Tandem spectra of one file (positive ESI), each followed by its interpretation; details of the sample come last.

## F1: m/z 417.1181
m_z: 239.0705; intensity: 1000; id: C15H11O3+
m_z: 269.0808; intensity: 967; id: C16H13O4+
m_z: 293.0812; intensity: 765; id: C18H13O4+
m_z: 297.0757; intensity: 665; id: C17H13O5+
m_z: 323.0909; intensity: 413; id: C19H15O5+
m_z: 335.0925; intensity: 355; id: C20H15O5+
m_z: 255.0649; intensity: 303; id: C15H11O4+
m_z: 353.1028; intensity: 297; id: C20H17O6+
m_z: 381.0988; intensity: 260; id: C21H17O7+
m_z: 107.0496; intensity: 246; id: C7H7O+
m_z: 351.0868; intensity: 233; id: C20H15O6+
m_z: 267.0657; intensity: 218; id: C16H11O4+
m_z: 321.0768; intensity: 215; id: C19H13O5+
m_z: 389.1231; intensity: 197; id: C20H21O8+
m_z: 251.0710; intensity: 170; id: C16H11O3+
m_z: 241.0860; intensity: 169; id: C15H13O3+
m_z: 399.1078; intensity: 159; id: C21H19O8+
m_z: 371.1120; intensity: 153; id: C20H19O7+
What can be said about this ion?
Ion formula C21H21O9+; adduct and structure open. Estimated probability 1.00. Retention time: 3.6 min.

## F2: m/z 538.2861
m_z: 209.1538; intensity: 1000; id: C13H21O2+
m_z: 133.0493; intensity: 239; id: C5H9O4+
m_z: 227.1643; intensity: 235; id: C13H23O3+
m_z: 191.1431; intensity: 214; id: C13H19O+
m_z: 115.0393; intensity: 187; id: C5H7O3+
m_z: 167.1435; intensity: 169; id: C11H19O+
m_z: 87.0445; intensity: 122; id: C4H7O2+
m_z: 133.1014; intensity: 120; id: C10H13+
m_z: 151.1125; intensity: 116; id: C10H15O+
m_z: 109.1017; intensity: 111; id: C8H13+
m_z: 335.9433; intensity: 104
m_z: 97.0290; intensity: 100; id: C5H5O2+
m_z: 173.1324; intensity: 94; id: C13H17+
m_z: 335.9874; intensity: 91
m_z: 153.0912; intensity: 90; id: C9H13O2+
m_z: 335.9077; intensity: 78
m_z: 423.0572; intensity: 72
m_z: 479.0500; intensity: 66
Annotation?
Ion C24H44NO12+, likely [M+NH4]+ of C24H40O12; structure open. Estimated probability 0.93. Retention time: 3.6 min.

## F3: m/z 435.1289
m_z: 269.0810; intensity: 1000; id: C16H13O4+
m_z: 293.0811; intensity: 533; id: C18H13O4+
m_z: 389.1233; intensity: 520; id: C20H21O8+
m_z: 297.0759; intensity: 462; id: C17H13O5+
m_z: 323.0916; intensity: 457; id: C19H15O5+
m_z: 239.0704; intensity: 404; id: C15H11O3+
m_z: 107.0496; intensity: 329; id: C7H7O+
m_z: 353.1021; intensity: 276; id: C20H17O6+
m_z: 335.0915; intensity: 250; id: C20H15O5+
m_z: 371.1127; intensity: 223; id: C20H19O7+
m_z: 321.0758; intensity: 99; id: C19H13O5+
m_z: 251.0704; intensity: 96; id: C16H11O3+
m_z: 287.0915; intensity: 89; id: C16H15O5+
m_z: 241.0859; intensity: 75; id: C15H13O3+
m_z: 267.0656; intensity: 72; id: C16H11O4+
m_z: 311.0917; intensity: 68; id: C18H15O5+
m_z: 351.0865; intensity: 68; id: C20H15O6+
m_z: 265.0862; intensity: 67; id: C17H13O3+
Which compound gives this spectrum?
Ion formula C21H23O10+; adduct and structure open. Estimated probability 0.99. Retention time: 3.6 min.

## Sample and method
Organism listed for the study: Viridiplantae
Instrument: Orbitrap Fusion
Study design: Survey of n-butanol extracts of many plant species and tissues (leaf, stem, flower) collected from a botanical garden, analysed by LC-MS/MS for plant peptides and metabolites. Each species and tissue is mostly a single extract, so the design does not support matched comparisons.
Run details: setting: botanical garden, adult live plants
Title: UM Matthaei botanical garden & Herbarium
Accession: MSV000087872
